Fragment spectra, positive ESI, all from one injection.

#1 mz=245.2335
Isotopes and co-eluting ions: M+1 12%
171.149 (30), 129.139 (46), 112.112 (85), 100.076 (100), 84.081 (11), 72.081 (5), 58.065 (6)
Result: Level 2: N1-acetylspermine | C12H28N4O | [M+H]+ | C(CN)CNCCCCNCCCNC(C)=O. Compound class: Organic acids and derivatives / Carboxylic acids and derivatives. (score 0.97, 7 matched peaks). It comes off at 16.3 min. CE 40.
Fragment ions: 58.065: C3H8N+ | 84.081: C5H10N+ | 100.076: C5H10NO+ | 112.112: C7H14N+ | 129.139: C7H17N2+ | 171.149: C9H19N2O+

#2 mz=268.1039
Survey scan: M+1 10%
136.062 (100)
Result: Composition C10H14N5O4+; not identified further. Confidence 0.95. It comes off at 16.3 min. CE 40.
Candidates for C10H13N5O4 [M+H]+, with the chance of each: 2-(hydroxymethyl)-5-(2-imino-1H-purin-9-yl)oxolane-3,4-diol, N=c1nc2c(c[nH]1)ncn2C1OC(CO)C(O)C1O: 0.26 | Adenosine, Nc1ncnc2c1ncn2C1OC(CO)C(O)C1O: 0.07 | Nc1nncc2c1ncn2C1OC(CO)C(O)C1O: 0.05 | none of these: 0.62
Fragment ions: 136.062: C5H6N5+

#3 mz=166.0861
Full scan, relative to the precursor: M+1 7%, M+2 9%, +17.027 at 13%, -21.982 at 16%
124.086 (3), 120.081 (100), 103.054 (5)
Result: C9H11NO2, seen as [M+H]+; assigned to Phenylalanine, NC(Cc1ccccc1)C(=O)O. Likely class: Carboxylic acids and derivatives. Confidence 0.93. It comes off at 16.3 min. CE 40.
Candidates for C9H11NO2 [M+H]+, with the chance of each: Phenylalanine, NC(Cc1ccccc1)C(=O)O: 0.93 | none of these: 0.07
Fragment ions: 103.054: C8H7+ | 120.081: C8H10N+ phenylalanine immonium

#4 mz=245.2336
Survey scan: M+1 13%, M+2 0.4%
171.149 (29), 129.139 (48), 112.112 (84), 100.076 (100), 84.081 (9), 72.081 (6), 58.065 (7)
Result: C12H28N4O, seen as [M+H]+. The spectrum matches N1-acetylspermine, NCCCNCCCCNCCCNC(C)=O (MSI level 2). (Organic acids and derivatives > Carboxylic acids and derivatives). It comes off at 16.1 min. CE 40.
Fragment ions: 58.065: C3H8N+ | 72.081: C4H10N+ | 84.081: C5H10N+ | 100.076: C5H10NO+ | 112.112: C7H14N+ | 129.139: C7H17N2+ | 171.149: C9H19N2O+

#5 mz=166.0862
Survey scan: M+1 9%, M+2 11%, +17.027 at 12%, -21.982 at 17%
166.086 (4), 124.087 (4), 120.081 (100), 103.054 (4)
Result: C9H11NO2, seen as [M+H]+; assigned to Phenylalanine, NC(Cc1ccccc1)C(=O)O. Likely class: Carboxylic acids and derivatives. Confidence 0.93. It comes off at 16.1 min. CE 40.
Candidates for C9H11NO2 [M+H]+, with the chance of each: Phenylalanine, NC(Cc1ccccc1)C(=O)O: 0.93 | none of these: 0.07
Fragment ions: 103.054: C8H7+ | 120.081: C8H10N+ phenylalanine immonium | 166.086: precursor

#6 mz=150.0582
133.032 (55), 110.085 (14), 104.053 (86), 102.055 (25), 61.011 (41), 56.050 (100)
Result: Putatively Methionine (C5H11NO2S, [M+H]+): CSCCC(N)C(=O)O. (Organic acids and derivatives / Carboxylic acids and derivatives). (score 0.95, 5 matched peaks). It comes off at 16.3 min. CE 40.
Fragment ions: 56.050: C3H6N+ | 61.011: C2H5S+ | 102.055: C4H8NO2+ | 104.053: C4H10NS+ | 133.032: C5H9O2S+

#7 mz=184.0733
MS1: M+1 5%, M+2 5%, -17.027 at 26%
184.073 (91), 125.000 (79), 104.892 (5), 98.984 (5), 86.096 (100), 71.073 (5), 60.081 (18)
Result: Composition C5H15NO4P+; not identified further. Confidence 1.00. It comes off at 16.2 min. CE 40.
Fragment ions: 60.081: C3H10N+ | 86.096: C5H12N+ | 98.984: H4O4P+ | 125.000: C2H6O4P+ | 184.073: precursor

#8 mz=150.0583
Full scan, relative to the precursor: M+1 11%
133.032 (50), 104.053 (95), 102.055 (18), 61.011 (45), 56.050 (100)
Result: [M+H]+ of Methionine (C5H11NO2S); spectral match. CSCCC(N)C(=O)O. Compound class: Carboxylic acids and derivatives. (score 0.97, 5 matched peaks). It comes off at 16.5 min. CE 40.
Fragment ions: 56.050: C3H6N+ | 61.011: C2H5S+ | 102.055: C4H8NO2+ | 104.053: C4H10NS+ | 133.032: C5H9O2S+

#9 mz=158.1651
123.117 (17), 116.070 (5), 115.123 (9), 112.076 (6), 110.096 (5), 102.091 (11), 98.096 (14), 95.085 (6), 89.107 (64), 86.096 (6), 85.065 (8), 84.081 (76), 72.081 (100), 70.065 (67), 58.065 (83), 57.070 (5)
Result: Ion C8H20N3+, likely [M+H]+ of C8H19N3; structure open. Likely class: Organonitrogen compounds. Confidence 0.94. It comes off at 16.2 min. CE 40.
Candidates for C8H19N3 [M+H]+, with the chance of each: NCC=CCNCCCCN (in silico): 0.15 | CNCCCNCC=CCN (in silico): 0.03 | none of these: 0.82
Fragment ions: 57.070: C4H9+ | 58.065: C3H8N+ | 70.065: C4H8N+ | 72.081: C4H10N+ | 84.081: C5H10N+ | 86.096: C5H12N+ | 89.107: C4H13N2+ | 98.096: C6H12N+ | 115.123: C6H15N2+

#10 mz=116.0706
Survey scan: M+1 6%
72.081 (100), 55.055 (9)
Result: Composition C5H10NO2+; not identified further. Confidence 1.00. It comes off at 16.2 min. CE 40.
Fragment ions: 55.055: C4H7+ | 72.081: C4H10N+

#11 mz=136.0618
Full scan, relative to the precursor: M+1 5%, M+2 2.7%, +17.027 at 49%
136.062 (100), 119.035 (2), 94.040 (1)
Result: Composition C5H6N5+; not identified further. Confidence 1.00. It comes off at 16.2 min. CE 40.
Fragment ions: 94.040: C4H4N3+ | 119.035: C5H3N4+ | 136.062: precursor

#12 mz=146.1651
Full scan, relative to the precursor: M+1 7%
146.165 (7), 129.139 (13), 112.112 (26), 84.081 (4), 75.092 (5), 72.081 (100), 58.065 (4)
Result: [M+H]+, C7H19N3, C(CN)CCNCCCN, spermidine [level 2]. Compound class: Organonitrogen compounds. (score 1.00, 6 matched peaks). It comes off at 16.4 min. CE 40.
Fragment ions: 58.065: C3H8N+ | 72.081: C4H10N+ | 75.092: C3H11N2+ | 129.139: C7H17N2+ | 146.165: precursor

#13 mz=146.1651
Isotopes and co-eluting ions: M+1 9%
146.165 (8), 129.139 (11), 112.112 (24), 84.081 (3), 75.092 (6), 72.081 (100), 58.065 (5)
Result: Level 2: spermidine | C7H19N3 | [M+H]+ | NCCCCNCCCN. Class: Organonitrogen compounds. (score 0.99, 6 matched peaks). It comes off at 16.2 min. CE 40.
Fragment ions: 58.065: C3H8N+ | 72.081: C4H10N+ | 75.092: C3H11N2+ | 129.139: C7H17N2+ | 146.165: precursor

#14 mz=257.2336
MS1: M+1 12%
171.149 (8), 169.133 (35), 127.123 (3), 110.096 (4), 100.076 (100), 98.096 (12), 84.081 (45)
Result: Ion C13H29N4O+, likely [M+H]+ of C13H28N4O; structure open. Confidence 0.74. It comes off at 16.2 min. CE 40.
Fragment ions: 84.081: C5H10N+ | 98.096: C6H12N+ | 100.076: C5H10NO+ | 110.096: C7H12N+ | 169.133: C9H17N2O+ | 171.149: C9H19N2O+

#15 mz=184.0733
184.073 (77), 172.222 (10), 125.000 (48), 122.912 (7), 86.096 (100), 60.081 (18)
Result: Composition C5H15NO4P+; not identified further. Confidence 1.00. It comes off at 16.4 min. CE 40.
Fragment ions: 60.081: C3H10N+ | 86.096: C5H12N+ | 125.000: C2H6O4P+ | 184.073: precursor

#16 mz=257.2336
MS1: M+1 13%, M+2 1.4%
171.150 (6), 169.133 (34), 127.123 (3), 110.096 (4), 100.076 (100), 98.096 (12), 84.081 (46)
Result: Ion C13H29N4O+, likely [M+H]+ of C13H28N4O; structure open. Confidence 0.74. It comes off at 16.5 min. CE 40.
Fragment ions: 84.081: C5H10N+ | 98.096: C6H12N+ | 100.076: C5H10NO+ | 110.096: C7H12N+ | 169.133: C9H17N2O+ | 171.150: C9H19N2O+

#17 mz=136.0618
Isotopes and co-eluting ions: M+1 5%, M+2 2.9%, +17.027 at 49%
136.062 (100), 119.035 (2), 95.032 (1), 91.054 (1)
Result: Composition C5H6N5+; not identified further. Confidence 1.00. It comes off at 16.4 min. CE 40.
Fragment ions: 119.035: C5H3N4+ | 136.062: precursor

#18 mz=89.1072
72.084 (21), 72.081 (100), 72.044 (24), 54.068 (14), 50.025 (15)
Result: Ion C4H13N2+, likely [M+H]+ of C4H12N2; structure open. Likely class: Organonitrogen compounds. Confidence 0.95. It comes off at 16.3 min. CE 40.
Candidates for C4H12N2 [M+H]+, with the chance of each: Putrescine, NCCCCN: 0.36 | none of these: 0.64
Fragment ions: 72.081: C4H10N+

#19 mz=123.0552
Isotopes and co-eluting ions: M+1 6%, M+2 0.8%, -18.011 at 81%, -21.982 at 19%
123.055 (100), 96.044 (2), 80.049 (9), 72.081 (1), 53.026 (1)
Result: Ion C6H7N2O+, likely [M+H]+ of C6H6N2O; structure open. Confidence 0.96. It comes off at 16.2 min. CE 40.
Candidates for C6H6N2O [M+H]+, with the chance of each: Nicotinamide, NC(=O)c1cccnc1: 0.48 | Isonicotinamide, NC(=O)c1ccncc1: 0.35 | none of these: 0.17
Fragment ions: 80.049: C5H6N+ | 96.044: C5H6NO+ | 123.055: precursor

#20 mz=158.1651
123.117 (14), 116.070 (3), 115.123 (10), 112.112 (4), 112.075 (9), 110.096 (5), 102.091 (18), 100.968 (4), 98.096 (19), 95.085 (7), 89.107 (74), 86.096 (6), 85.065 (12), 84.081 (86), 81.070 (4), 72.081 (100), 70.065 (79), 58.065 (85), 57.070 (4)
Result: Ion C8H20N3+, likely [M+H]+ of C8H19N3; structure open. Likely class: Organonitrogen compounds. Confidence 0.94. It comes off at 16.4 min. CE 40.
Candidates for C8H19N3 [M+H]+, with the chance of each: NCC=CCNCCCCN (in silico): 0.15 | CNCCCNCC=CCN (in silico): 0.03 | none of these: 0.82
Fragment ions: 58.065: C3H8N+ | 70.065: C4H8N+ | 72.081: C4H10N+ | 81.070: C6H9+ | 84.081: C5H10N+ | 86.096: C5H12N+ | 89.107: C4H13N2+ | 98.096: C6H12N+ | 112.112: C7H14N+ | 115.123: C6H15N2+

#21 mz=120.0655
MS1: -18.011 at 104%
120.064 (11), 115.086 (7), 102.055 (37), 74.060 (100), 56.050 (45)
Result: Ion C4H10NO3+, likely [M+H]+ of C4H9NO3; structure open. Likely class: Carboxylic acids and derivatives. Confidence 1.00. It comes off at 16.5 min. CE 40.
Candidates for C4H9NO3 [M+H]+, with the chance of each: threonine, CC(O)C(N)C(=O)O: 0.16 | none of these: 0.84
Fragment ions: 56.050: C3H6N+ | 74.060: C3H8NO+ | 102.055: C4H8NO2+ | 120.064: precursor

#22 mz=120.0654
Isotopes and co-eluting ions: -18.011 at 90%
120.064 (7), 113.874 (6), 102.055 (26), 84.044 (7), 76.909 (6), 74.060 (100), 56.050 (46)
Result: Ion C4H10NO3+, likely [M+H]+ of C4H9NO3; structure open. Likely class: Carboxylic acids and derivatives. Confidence 1.00. It comes off at 16.3 min. CE 40.
Candidates for C4H9NO3 [M+H]+, with the chance of each: threonine, CC(O)C(N)C(=O)O: 0.16 | none of these: 0.84
Fragment ions: 56.050: C3H6N+ | 74.060: C3H8NO+ | 84.044: C4H6NO+ | 102.055: C4H8NO2+ | 120.064: precursor

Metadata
Sample origin: Homo sapiens
Mass spectrometer: Thermo Q Exactive Plus Orbitrap
Material: tumor-infiltrating myeloid cells
Clinical group: glioblastoma
Run details: chromatography: HILIC; Water''s Xbridge amide (100 x 3mm, 3.5 um); treatment: Tumor
Title: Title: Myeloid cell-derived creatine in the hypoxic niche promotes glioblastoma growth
